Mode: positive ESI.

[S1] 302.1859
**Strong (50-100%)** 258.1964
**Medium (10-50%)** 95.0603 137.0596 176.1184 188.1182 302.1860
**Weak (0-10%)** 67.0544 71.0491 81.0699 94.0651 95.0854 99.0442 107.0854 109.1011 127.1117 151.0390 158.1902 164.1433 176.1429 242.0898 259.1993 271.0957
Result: Peaks explained: 258.1964 C16H24N3+, 137.0596 C8H9O2+. Best formula C17H23N3O2 as [M+H]+; not identified further. Eluted at 4.0 min.

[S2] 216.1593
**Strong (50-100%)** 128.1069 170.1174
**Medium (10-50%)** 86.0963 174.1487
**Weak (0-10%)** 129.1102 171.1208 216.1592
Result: [M+H]+ of C11H21NO3: Ethyl 3-(N-butylacetamido)propionate, CCCCN(CCC(=O)OCC)C(C)=O. Likely class: Carboxylic acids and derivatives. Confidence 0.96. Eluted at 4.3 min.
Chance of each structure for C11H21NO3 [M+H]+: Ethyl 3-(N-butylacetamido)propionate, CCCCN(CCC(=O)OCC)C(C)=O (0.96); something else (0.04)

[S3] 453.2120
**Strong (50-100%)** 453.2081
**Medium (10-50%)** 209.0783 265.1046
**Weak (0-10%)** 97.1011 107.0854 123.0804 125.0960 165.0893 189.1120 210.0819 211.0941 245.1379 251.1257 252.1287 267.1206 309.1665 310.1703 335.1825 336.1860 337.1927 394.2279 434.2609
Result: No annotation. Eluted at 4.5 min.

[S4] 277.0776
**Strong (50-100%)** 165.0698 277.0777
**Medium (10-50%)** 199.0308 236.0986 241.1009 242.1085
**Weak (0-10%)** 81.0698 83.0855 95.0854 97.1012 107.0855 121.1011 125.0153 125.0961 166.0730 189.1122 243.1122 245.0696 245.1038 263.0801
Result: Fragment formulas: 241.1009 C19H13+, 199.0308 C13H8Cl+, 165.0698 C13H9+. Composition C19H14Cl+; not identified further. Confidence 0.95. Eluted at 4.8 min.

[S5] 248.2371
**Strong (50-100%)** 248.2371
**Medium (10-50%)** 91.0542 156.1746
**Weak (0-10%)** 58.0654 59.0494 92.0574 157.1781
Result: Composition C17H30N+; not identified further. Likely class: Benzene and substituted derivatives. Confidence 1.00. Eluted at 4.9 min.

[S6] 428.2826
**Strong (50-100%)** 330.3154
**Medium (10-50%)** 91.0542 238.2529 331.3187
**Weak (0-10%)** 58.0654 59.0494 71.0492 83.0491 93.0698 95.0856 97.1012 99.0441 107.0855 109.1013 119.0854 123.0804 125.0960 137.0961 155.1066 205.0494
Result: Fragments: 330.3154 C23H40N+, 238.2529 C16H32N+, 125.0960 C8H13O+, 91.0542 C7H7+, 58.0654 C3H8N+. Formula C23H41NO4S ([M+H]+), rings plus double bonds: 4. No structure assigned. Eluted at 4.9 min.

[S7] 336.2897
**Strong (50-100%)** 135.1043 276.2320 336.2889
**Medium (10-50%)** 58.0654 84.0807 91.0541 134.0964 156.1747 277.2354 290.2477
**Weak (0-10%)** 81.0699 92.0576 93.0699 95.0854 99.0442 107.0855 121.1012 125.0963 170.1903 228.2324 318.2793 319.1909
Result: C21H38NO2+; most likely C21H38NO2 as [M]+. No structure assigned. Confidence 0.82. Eluted at 5.0 min.
Chance of each structure: C[N+](C)(CCCCCCCCCCC(O)CO)Cc1ccccc1 as [M]+ (in silico) (0.14); 3alpha-hydroxy-5alpha-pregnan-20-one, CC(=O)C1CCC2C3CCC4CC(O)CCC4(C)C3CCC12C as [M+NH4]+ (0.04); something else (0.82)

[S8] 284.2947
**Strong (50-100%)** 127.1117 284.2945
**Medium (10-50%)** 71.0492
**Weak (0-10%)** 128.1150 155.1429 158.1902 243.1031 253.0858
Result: Main product ions: 127.1117 C8H15O+, 71.0492 C4H7O+. Composition C18H38NO+; not identified further. Confidence 0.99. Eluted at 5.0 min.

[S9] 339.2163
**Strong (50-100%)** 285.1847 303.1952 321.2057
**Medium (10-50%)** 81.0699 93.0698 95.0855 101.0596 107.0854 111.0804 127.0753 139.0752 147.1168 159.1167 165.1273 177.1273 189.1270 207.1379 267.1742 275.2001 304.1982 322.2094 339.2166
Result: Composition C19H31O5+; not identified further. Confidence 0.99. Eluted at 5.1 min.

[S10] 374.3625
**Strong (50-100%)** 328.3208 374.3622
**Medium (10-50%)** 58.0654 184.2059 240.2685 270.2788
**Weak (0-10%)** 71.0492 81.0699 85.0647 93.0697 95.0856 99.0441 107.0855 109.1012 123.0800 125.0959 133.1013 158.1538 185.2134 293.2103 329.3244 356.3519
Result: Ion formula probably C22H48NO3+. Confidence 0.84. Eluted at 5.3 min.

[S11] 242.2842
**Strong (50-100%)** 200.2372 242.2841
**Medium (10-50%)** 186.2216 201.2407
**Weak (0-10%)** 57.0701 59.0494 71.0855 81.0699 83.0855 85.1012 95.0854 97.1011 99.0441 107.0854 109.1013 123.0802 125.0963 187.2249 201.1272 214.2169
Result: Composition C16H36N+; not identified further. Confidence 0.98. Eluted at 5.4 min.

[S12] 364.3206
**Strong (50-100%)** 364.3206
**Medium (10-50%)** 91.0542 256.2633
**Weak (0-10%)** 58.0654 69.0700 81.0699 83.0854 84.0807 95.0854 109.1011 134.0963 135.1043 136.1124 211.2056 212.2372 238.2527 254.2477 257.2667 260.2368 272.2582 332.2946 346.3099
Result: C23H42NO2+; most likely C23H42NO2 as [M]+. No structure assigned. Likely class: Benzene and substituted derivatives. Confidence 0.78. Eluted at 5.5 min.

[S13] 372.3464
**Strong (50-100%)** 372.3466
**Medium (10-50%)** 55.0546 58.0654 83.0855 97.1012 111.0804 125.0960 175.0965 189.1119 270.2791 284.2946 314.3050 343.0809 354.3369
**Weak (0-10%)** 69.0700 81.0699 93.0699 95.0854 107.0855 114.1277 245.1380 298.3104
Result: Ion formula probably C22H46NO3+. Confidence 0.89. Eluted at 5.5 min.

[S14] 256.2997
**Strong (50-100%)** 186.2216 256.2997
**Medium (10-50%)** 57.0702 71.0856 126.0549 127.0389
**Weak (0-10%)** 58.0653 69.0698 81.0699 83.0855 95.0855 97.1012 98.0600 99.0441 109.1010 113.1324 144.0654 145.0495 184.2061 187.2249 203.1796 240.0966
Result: Composition C17H38N+; not identified further. Likely class: Organonitrogen compounds. Confidence 0.98. Eluted at 5.7 min.

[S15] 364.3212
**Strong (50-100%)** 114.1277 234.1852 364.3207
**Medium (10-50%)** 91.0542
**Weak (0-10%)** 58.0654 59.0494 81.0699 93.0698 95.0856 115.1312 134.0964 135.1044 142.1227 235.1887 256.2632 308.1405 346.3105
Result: Composition C23H42NO2+; not identified further. Confidence 0.97. Eluted at 5.8 min.

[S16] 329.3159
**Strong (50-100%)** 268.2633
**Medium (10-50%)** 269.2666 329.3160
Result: C19H41N2O2+; most likely C19H40N2O2 as [M+H]+. No structure assigned. Confidence 0.91. Eluted at 5.9 min.
Chance of each structure for C19H40N2O2 [M+H]+: N,N-dimethyl-3-(tetradecanoylamino)propan-1-amine oxide, CCCCCCCCCCCCCC(=O)NCCC[N+](C)(C)[O-] (0.46); something else (0.54)

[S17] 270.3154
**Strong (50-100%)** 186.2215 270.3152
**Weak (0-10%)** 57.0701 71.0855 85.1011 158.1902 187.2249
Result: Composition C18H40N+; not identified further. Likely class: Organonitrogen compounds. Confidence 1.00. Eluted at 5.9 min.

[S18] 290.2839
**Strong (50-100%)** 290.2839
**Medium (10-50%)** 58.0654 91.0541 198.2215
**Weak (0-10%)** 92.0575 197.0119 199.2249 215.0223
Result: Composition C20H36N+; not identified further. Likely class: Benzene and substituted derivatives. Confidence 1.00. Eluted at 6.0 min.

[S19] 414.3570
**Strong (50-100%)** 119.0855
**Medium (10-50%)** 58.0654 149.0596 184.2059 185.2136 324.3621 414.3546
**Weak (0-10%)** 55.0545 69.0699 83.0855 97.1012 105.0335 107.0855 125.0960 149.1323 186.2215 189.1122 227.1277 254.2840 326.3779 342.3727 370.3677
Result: Ion formula probably C24H48NO4+. Confidence 0.77. Eluted at 6.0 min.

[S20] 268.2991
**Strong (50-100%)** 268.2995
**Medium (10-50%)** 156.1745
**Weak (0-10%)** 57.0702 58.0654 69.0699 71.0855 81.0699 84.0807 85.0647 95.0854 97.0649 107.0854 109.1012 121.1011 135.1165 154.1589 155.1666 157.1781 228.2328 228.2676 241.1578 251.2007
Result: Composition C18H38N+; not identified further. Confidence 1.00. Eluted at 6.0 min.
Chance of each structure for C18H38N [M]+: dimethyl-[(E)-oct-1-enyl]-octylazanium, CCCCCCC=C[N+](C)(C)CCCCCCCC (0.28); something else (0.72)

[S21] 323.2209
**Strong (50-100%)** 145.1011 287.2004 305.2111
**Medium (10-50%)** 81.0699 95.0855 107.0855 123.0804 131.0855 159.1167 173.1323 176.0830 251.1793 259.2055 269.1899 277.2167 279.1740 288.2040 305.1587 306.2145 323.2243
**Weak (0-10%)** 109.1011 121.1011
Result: Fragment formulas: 305.2111 C19H29O3+, 287.2004 C19H27O2+. Composition C19H31O4+; not identified further. Confidence 0.99. Eluted at 6.0 min.

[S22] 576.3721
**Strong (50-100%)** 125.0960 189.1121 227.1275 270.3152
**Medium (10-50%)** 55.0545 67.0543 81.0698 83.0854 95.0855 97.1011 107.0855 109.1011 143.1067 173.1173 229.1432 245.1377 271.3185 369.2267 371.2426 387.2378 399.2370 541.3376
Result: Composition C29H54NO10+; not identified further. Confidence 0.96. Eluted at 6.1 min.

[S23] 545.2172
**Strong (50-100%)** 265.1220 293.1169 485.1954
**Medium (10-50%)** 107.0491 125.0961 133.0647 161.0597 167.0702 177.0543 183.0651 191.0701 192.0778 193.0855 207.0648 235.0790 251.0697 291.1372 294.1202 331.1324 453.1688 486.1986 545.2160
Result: Peaks explained: 485.1954 C30H29O6+, 293.1169 C19H17O3+, 265.1220 C18H17O2+. Composition C32H33O8+; not identified further. Confidence 0.95. Eluted at 6.1 min.

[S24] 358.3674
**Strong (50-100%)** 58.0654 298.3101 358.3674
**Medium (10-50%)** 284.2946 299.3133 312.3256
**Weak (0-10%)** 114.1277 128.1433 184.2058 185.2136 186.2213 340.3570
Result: Composition C22H48NO2+; not identified further. Confidence 0.97. Eluted at 6.1 min.

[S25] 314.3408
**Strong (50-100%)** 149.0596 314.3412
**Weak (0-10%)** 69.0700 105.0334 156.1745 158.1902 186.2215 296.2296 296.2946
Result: Unassigned. Eluted at 6.1 min.

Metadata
Source given for the study: built environment
Acquired on: Q Exactive
Surface location: water_fountain
Material: metal surface swab
Method: C18 positive ESI Q Exactive Plus
Setting: teaching building
Extract: 50% ethanol
Data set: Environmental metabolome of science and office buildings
